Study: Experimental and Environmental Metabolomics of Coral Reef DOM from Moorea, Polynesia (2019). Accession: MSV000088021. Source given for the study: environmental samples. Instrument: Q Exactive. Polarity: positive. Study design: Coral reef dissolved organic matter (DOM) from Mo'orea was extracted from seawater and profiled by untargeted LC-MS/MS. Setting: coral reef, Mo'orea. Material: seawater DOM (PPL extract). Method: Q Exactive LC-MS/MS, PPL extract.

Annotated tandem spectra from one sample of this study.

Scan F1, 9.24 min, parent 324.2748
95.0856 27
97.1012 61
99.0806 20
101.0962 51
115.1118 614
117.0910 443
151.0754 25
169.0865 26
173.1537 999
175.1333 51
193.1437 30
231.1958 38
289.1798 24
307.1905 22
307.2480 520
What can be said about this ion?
Ion C16H38NO5+, likely [M+NH4]+ of C16H34O5; structure open. Class: Organooxygen compounds.
Assigned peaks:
- 97.1012 C7H13+
- 101.0962 C6H13O+
- 115.1118 C7H15O+
- 117.0910 C6H13O2+
- 173.1537 C10H21O2+
- 175.1333 C9H19O3+
- 307.2480 C16H35O5+ (NH3 lost)
Chance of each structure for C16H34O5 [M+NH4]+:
- 0.45 CCCCOCC(C)OCC(C)OCC(C)OCC(C)O
- 0.16 3-[3-[3-(3-butoxypropoxy)propoxy]propoxy]propan-1-ol, CCCCOCCCOCCCOCCCOCCCO
- 0.04 2-[2-[2-(2-butoxypropoxy)propoxy]propoxy]propan-1-ol, CCCCOC(C)COC(C)COC(C)COC(C)CO
- 0.35 not listed

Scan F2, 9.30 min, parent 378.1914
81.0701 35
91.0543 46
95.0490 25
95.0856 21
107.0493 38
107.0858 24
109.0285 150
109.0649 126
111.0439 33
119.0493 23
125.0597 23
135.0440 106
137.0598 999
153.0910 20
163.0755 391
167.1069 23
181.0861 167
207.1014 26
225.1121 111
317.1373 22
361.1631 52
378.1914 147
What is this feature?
Composition C20H28NO6+; not identified further.
Assigned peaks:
- 91.0543 C7H7+
- 109.0285 C6H5O2+
- 109.0649 C7H9O+
- 135.0440 C8H7O2+
- 137.0598 C8H9O2+
- 163.0755 C10H11O2+
- 181.0861 C10H13O3+
- 225.1121 C12H17O4+
- 378.1914 precursor

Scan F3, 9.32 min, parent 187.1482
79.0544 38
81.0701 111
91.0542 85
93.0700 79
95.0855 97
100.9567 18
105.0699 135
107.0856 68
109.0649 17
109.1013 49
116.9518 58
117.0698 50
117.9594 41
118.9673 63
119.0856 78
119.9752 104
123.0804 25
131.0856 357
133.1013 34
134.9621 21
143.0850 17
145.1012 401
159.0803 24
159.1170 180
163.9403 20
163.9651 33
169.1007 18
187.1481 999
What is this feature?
Composition C14H19+; not identified further.
Assigned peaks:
- 79.0544 C6H7+
- 81.0701 C6H9+
- 91.0542 C7H7+ (C7H12 lost)
- 93.0700 C7H9+ (C7H10 lost)
- 95.0855 C7H11+ (C7H8 lost)
- 105.0699 C8H9+ (C6H10 lost)
- 107.0856 C8H11+ (C6H8 lost)
- 109.1013 C8H13+ (C6H6 lost)
- 117.0698 C9H9+ (C5H10 lost)
- 119.0856 C9H11+ (C5H8 lost)
- 131.0856 C10H11+ (C4H8 lost)
- 133.1013 C10H13+ (C4H6 lost)
- 143.0850 C11H11+ (C3H8 lost)
- 145.1012 C11H13+ (C3H6 lost)
- 159.1170 C12H15+ (C2H4 lost)
- 187.1481 precursor

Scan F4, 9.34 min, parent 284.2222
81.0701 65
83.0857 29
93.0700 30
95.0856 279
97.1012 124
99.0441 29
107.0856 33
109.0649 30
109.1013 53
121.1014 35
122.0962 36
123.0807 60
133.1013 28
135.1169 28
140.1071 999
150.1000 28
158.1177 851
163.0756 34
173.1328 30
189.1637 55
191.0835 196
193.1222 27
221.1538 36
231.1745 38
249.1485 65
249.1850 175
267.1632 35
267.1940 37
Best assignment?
Composition C16H30NO3+; not identified further.
Assigned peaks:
- 81.0701 C6H9+
- 95.0856 C7H11+
- 97.1012 C7H13+
- 109.1013 C8H13+
- 123.0807 C8H11O+
- 140.1071 C8H14NO+
- 158.1177 C8H16NO2+
- 189.1637 C14H21+ (C2H9NO3 lost)
- 249.1850 C16H25O2+ (H2O + NH3 lost)

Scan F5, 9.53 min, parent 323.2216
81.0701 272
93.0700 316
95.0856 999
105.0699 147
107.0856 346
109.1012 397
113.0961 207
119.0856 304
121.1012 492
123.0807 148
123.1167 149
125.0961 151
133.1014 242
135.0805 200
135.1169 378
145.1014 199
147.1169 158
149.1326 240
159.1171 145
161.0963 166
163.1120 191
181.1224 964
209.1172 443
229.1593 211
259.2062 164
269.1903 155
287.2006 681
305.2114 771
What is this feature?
Composition C19H31O4+; not identified further.
Assigned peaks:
- 81.0701 C6H9+
- 93.0700 C7H9+
- 95.0856 C7H11+
- 105.0699 C8H9+
- 107.0856 C8H11+
- 109.1012 C8H13+
- 113.0961 C7H13O+
- 119.0856 C9H11+
- 121.1012 C9H13+
- 123.0807 C8H11O+
- 123.1167 C9H15+
- 125.0961 C8H13O+
- 133.1014 C10H13+
- 135.0805 C9H11O+
- 135.1169 C10H15+
- 145.1014 C11H13+
- 147.1169 C11H15+
- 149.1326 C11H17+
- 159.1171 C12H15+
- 161.0963 C11H13O+
- 163.1120 C11H15O+
- 181.1224 C11H17O2+
- 209.1172 C12H17O3+
- 229.1593 C16H21O+ (C3H10O3 lost)
- 259.2062 C18H27O+ (CH2O2 + H2O lost)
- 269.1903 C19H25O+ (3 H2O lost)
- 287.2006 C19H27O2+ (2 H2O lost)
- 305.2114 C19H29O3+ (H2O lost)

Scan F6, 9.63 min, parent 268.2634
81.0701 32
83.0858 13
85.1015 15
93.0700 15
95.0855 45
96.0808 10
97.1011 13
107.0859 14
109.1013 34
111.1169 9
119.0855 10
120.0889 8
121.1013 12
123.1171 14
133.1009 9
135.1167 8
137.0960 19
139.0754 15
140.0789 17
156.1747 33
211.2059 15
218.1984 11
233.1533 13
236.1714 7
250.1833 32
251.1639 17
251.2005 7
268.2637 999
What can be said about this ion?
Composition C17H34NO+; not identified further.
Assigned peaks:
- 81.0701 C6H9+
- 83.0858 C6H11+
- 85.1015 C6H13+
- 93.0700 C7H9+
- 95.0855 C7H11+
- 96.0808 C6H10N+
- 97.1011 C7H13+
- 107.0859 C8H11+
- 109.1013 C8H13+
- 111.1169 C8H15+
- 119.0855 C9H11+
- 121.1013 C9H13+
- 123.1171 C9H15+
- 133.1009 C10H13+
- 135.1167 C10H15+
- 137.0960 C9H13O+
- 156.1747 C10H22N+
- 211.2059 C14H27O+ (C3H7N lost)
- 268.2637 precursor

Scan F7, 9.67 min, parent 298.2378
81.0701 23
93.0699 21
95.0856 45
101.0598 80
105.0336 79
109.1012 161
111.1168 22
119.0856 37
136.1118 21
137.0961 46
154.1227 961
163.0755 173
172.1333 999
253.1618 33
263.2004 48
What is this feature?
Composition C17H32NO3+; not identified further.
Assigned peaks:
- 95.0856 C7H11+
- 101.0598 C5H9O2+
- 105.0336 C7H5O+
- 109.1012 C8H13+
- 137.0961 C9H13O+
- 154.1227 C9H16NO+
- 163.0755 C10H11O2+
- 172.1333 C9H18NO2+
- 263.2004 C17H27O2+ (H2O + NH3 lost)

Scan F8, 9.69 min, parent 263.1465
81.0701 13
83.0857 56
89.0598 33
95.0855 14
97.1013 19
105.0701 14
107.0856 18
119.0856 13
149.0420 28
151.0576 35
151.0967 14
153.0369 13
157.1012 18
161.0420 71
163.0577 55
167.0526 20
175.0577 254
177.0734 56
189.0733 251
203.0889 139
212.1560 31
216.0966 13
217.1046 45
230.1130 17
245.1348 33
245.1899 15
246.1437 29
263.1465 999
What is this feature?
Composition C16H23OS+; not identified further.
Assigned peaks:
- 81.0701 C6H9+
- 83.0857 C6H11+
- 95.0855 C7H11+
- 97.1013 C7H13+
- 105.0701 C8H9+
- 107.0856 C8H11+
- 119.0856 C9H11+
- 149.0420 C9H9S+
- 151.0576 C9H11S+
- 153.0369 C8H9OS+
- 157.1012 C12H13+
- 161.0420 C10H9S+
- 163.0577 C10H11S+
- 167.0526 C9H11OS+ (C7H12 lost)
- 175.0577 C11H11S+ (C5H12O lost)
- 177.0734 C11H13S+ (C5H10O lost)
- 189.0733 C12H13S+ (C4H10O lost)
- 203.0889 C13H15S+ (C3H8O lost)
- 212.1560 C16H20+•
- 217.1046 C14H17S+ (C2H6O lost)
- 246.1437 C16H22S+•
- 263.1465 precursor

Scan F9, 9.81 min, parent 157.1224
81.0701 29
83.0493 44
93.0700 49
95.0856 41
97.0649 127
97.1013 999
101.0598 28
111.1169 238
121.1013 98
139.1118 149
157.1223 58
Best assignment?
Ion C9H17O2+, likely [M+H]+ of C9H16O2; structure open. Class: Lactones.
Assigned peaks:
- 83.0493 C5H7O+ (C4H10O lost)
- 93.0700 C7H9+ (C2H8O2 lost)
- 95.0856 C7H11+ (C2H6O2 lost)
- 97.0649 C6H9O+ (C3H8O lost)
- 97.1013 C7H13+ (C2H4O2 lost)
- 111.1169 C8H15+ (CH2O2 lost)
- 121.1013 C9H13+ (2 H2O lost)
- 139.1118 C9H15O+ (H2O lost)
- 157.1223 precursor
Chance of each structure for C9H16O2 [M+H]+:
- 0.15 3-Methyl-4-octanolide, CCCCC1OC(=O)CC1C
- 0.06 4,4-dimethyl-5-propan-2-yloxolan-2-one, CC(C)C1OC(=O)CC1(C)C
- 0.05 4-butyl-4-methyloxolan-2-one, CCCCC1(C)COC(=O)C1
- 0.74 not listed

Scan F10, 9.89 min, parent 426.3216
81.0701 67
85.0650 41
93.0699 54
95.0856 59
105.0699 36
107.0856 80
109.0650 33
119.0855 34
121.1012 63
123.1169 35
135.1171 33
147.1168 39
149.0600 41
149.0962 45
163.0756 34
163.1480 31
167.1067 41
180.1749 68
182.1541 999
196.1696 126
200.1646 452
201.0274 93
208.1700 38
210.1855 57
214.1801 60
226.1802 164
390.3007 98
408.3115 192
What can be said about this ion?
Composition C24H44NO5+; not identified further.
Assigned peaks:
- 81.0701 C6H9+
- 85.0650 C5H9O+
- 93.0699 C7H9+
- 95.0856 C7H11+
- 107.0856 C8H11+
- 121.1012 C9H13+
- 149.0600 C9H9O2+
- 149.0962 C10H13O+
- 167.1067 C10H15O2+
- 180.1749 C12H22N+
- 182.1541 C11H20NO+
- 196.1696 C12H22NO+
- 200.1646 C11H22NO2+
- 210.1855 C13H24NO+
- 214.1801 C12H24NO2+
- 226.1802 C13H24NO2+
- 390.3007 C24H40NO3+ (2 H2O lost)
- 408.3115 C24H42NO4+ (H2O lost)

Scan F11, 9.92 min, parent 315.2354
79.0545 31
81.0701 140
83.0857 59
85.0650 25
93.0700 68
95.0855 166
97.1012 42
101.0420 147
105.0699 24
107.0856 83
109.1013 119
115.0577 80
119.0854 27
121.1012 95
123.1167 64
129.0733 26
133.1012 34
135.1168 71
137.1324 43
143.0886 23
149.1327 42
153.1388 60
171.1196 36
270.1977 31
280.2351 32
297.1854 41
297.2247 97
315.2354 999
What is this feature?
The ion is best explained as C18H35O2S+.
Assigned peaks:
- 79.0545 C6H7+
- 81.0701 C6H9+
- 83.0857 C6H11+
- 85.0650 C5H9O+
- 93.0700 C7H9+
- 95.0855 C7H11+
- 97.1012 C7H13+
- 101.0420 C5H9S+
- 105.0699 C8H9+
- 107.0856 C8H11+
- 109.1013 C8H13+
- 115.0577 C6H11S+
- 119.0854 C9H11+
- 121.1012 C9H13+
- 123.1167 C9H15+
- 129.0733 C7H13S+
- 133.1012 C10H13+
- 135.1168 C10H15+
- 137.1324 C10H17+
- 143.0886 C8H15S+
- 149.1327 C11H17+
- 171.1196 C10H19S+
- 297.2247 C18H33OS+ (H2O lost)
- 315.2354 precursor

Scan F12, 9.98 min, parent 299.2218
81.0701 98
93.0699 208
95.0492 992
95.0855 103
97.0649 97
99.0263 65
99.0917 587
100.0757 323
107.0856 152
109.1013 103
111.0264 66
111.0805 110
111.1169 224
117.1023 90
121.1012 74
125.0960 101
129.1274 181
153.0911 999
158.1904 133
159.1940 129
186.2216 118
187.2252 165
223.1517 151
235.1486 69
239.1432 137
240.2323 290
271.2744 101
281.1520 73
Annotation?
Composition C17H31O4+; not identified further.
Assigned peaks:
- 81.0701 C6H9+
- 93.0699 C7H9+
- 95.0492 C6H7O+
- 95.0855 C7H11+
- 97.0649 C6H9O+
- 107.0856 C8H11+
- 109.1013 C8H13+
- 111.0805 C7H11O+
- 111.1169 C8H15+
- 121.1012 C9H13+
- 125.0960 C8H13O+
- 129.1274 C8H17O+
- 153.0911 C9H13O2+
